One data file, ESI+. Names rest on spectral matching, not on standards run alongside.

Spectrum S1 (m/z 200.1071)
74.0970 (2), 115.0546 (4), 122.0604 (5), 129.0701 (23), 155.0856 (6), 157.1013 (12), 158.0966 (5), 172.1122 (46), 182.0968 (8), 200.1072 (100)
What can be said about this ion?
Ion formula C13H14NO+; adduct and structure open. Observed at 152 s.
Fragment ions: 115.0546 C9H7+ (loss of C4H7NO); 122.0604 C7H8NO+ (loss of C6H6); 129.0701 C10H9+ (loss of C3H5NO); 155.0856 C12H11+ (loss of CH3NO); 157.1013 C12H13+ (loss of HNCO); 158.0966 C11H12N+ (loss of C2H2O); 172.1122 C12H14N+ (loss of CO); 182.0968 C13H12N+ (loss of H2O); 200.1072 C13H14NO+ precursor
Chance of each structure for C13H13NO [M+H]+: 1-(1-isocyanatocyclopropyl)-2,3-dihydro-1H-indene, O=C=NC1(C2CCc3ccccc32)CC1, p=0.07; 2-(1-isocyanatocyclopropyl)-2,3-dihydro-1H-indene, O=C=NC1(C2Cc3ccccc3C2)CC1, p=0.05; something else, p=0.88

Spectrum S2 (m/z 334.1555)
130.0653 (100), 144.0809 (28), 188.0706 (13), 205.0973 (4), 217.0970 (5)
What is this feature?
C20H19N3O2, [M+H]+, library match (level 2). SMILES O=C(O)C(Cc1c[nH]c2ccccc12)NCc1c[nH]c2ccccc12 No standard was run, so an isomer is possible. Observed at 152 s.
Fragment ions: 130.0653 C9H8N+ indolylmethyl (quinolinium); 144.0809 C10H10N+; 188.0706 C11H10NO2+ (*C(Cc1c[nH]c2ccccc12)C(=O)O); 205.0973 C11H13N2O2+; 217.0970 C12H13N2O2+

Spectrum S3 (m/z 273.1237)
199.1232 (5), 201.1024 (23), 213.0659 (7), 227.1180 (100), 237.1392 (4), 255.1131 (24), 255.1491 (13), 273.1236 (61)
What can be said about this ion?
C15H17N2O3+; most likely C15H16N2O3 as [M+H]+. No structure assigned. Observed at 153 s.
Fragment ions: 199.1232 C13H15N2+ (loss of C2H2O3); 201.1024 C12H13N2O+ (loss of C3H4O2); 213.0659 C12H9N2O2+ (loss of C3H8O); 227.1180 C14H15N2O+ (loss of CH2O2); 255.1131 C15H15N2O2+ (loss of H2O); 273.1236 C15H17N2O3+ precursor

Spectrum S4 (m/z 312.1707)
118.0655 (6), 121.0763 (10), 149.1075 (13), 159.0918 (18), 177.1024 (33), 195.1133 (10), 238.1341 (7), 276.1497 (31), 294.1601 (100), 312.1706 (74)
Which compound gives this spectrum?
Ion formula C18H22N3O2+; adduct and structure open. Observed at 153 s.
Fragment ions: 118.0655 C8H8N+; 121.0763 C7H9N2+; 149.1075 C9H13N2+; 159.0918 C10H11N2+; 177.1024 C10H13N2O+; 195.1133 C10H15N2O2+; 238.1341 C15H16N3+ (loss of C3H6O2); 276.1497 C18H18N3+ (loss of 2 H2O); 294.1601 C18H20N3O+ (loss of H2O); 312.1706 C18H22N3O2+ precursor

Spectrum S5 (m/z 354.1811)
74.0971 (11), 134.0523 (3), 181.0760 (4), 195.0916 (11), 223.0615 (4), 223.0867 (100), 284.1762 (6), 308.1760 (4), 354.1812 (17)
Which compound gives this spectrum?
C20H24N3O3+; most likely C20H23N3O3 as [M+H]+. No structure assigned. Class: Harmala alkaloids. Observed at 154 s.
Fragment ions: 74.0971 C4H12N+; 195.0916 C13H11N2+; 223.0867 C14H11N2O+; 284.1762 C17H22N3O+ (loss of C3H2O2); 308.1760 C19H22N3O+ (loss of CH2O2); 354.1812 C20H24N3O3+ precursor
Chance of each structure for C20H23N3O3 [M+H]+: CC(C)CC(NC(=O)CCc1nccc2c1[nH]c1ccccc12)C(=O)O (in silico), p=0.14; CCC(C)C(NC(=O)CCc1nccc2c1[nH]c1ccccc12)C(=O)O (in silico), p=0.07; something else, p=0.79

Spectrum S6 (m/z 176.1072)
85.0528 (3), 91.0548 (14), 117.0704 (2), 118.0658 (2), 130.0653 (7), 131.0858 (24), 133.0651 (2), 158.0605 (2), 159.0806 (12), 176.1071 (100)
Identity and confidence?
Ion formula C11H14NO+; adduct and structure open. Observed at 154 s.
Fragment ions: 91.0548 C7H7+ (loss of C4H7NO); 117.0704 C9H9+ (loss of C2H5NO); 118.0658 C8H8N+ (loss of C3H6O); 130.0653 C9H8N+ (loss of C2H6O); 131.0858 C10H11+ (loss of CH3NO); 133.0651 C9H9O+ (loss of C2H5N); 159.0806 C11H11O+ (loss of NH3); 176.1071 C11H14NO+ precursor

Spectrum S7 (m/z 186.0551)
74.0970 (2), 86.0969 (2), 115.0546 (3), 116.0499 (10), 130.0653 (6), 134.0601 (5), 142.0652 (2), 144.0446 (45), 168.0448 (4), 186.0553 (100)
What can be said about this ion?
Ion formula C11H8NO2+; adduct and structure open. Observed at 155 s.
Fragment ions: 115.0546 C9H7+ (loss of C2HNO2); 116.0499 C8H6N+ (loss of C3H2O2); 130.0653 C9H8N+ (loss of C2O2); 144.0446 C9H6NO+ (loss of C2H2O); 168.0448 C11H6NO+ (loss of H2O); 186.0553 C11H8NO2+ precursor

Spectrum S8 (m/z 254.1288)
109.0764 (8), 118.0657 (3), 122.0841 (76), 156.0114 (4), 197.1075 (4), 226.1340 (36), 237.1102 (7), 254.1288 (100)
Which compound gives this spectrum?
Ion formula probably C15H16N3O+. Observed at 157 s.
Fragment ions: 109.0764 C6H9N2+; 118.0657 C8H8N+; 122.0841 C7H10N2+•; 197.1075 C13H13N2+ (loss of C2H3NO); 226.1340 C14H16N3+ (loss of CO); 254.1288 C15H16N3O+ precursor

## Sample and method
Species: Bacillus subtilis
Run details: treatment: untreated control
Data set: ChemProp2-Xenobiotic Metabolism
Tags: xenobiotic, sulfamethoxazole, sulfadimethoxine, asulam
